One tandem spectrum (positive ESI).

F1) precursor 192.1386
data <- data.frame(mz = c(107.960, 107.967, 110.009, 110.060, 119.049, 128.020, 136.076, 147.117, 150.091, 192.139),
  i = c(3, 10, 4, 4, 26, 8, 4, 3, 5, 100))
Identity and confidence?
Ion formula C12H18NO+; adduct and structure open. (p = 0.93). Observed at 4.1 min.
Assigned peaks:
- m/z 192.139 C12H18NO+ precursor
- m/z 150.091 C9H12NO+ loss of C3H6
- m/z 147.117 C11H15+ loss of CH3NO
- m/z 136.076 C8H10NO+ loss of C4H8
- m/z 119.049 C8H7O+ loss of C4H11N
- m/z 110.060 C6H8NO+ loss of C6H10
Ranked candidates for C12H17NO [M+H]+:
- CC12CCC(C3=C1NC(=O)C3)C2(C)C, p=10%
- CCC1=CC2C(C1)CC21CNC(=O)C1, p=3%
- not listed, p=87%

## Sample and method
Organism or sample type: Homo sapiens
Mass spectrometer: Q Exactive
Run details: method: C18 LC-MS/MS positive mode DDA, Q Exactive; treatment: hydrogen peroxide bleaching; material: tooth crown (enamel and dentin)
Dataset: phase 3 300 human teeth samples
Repository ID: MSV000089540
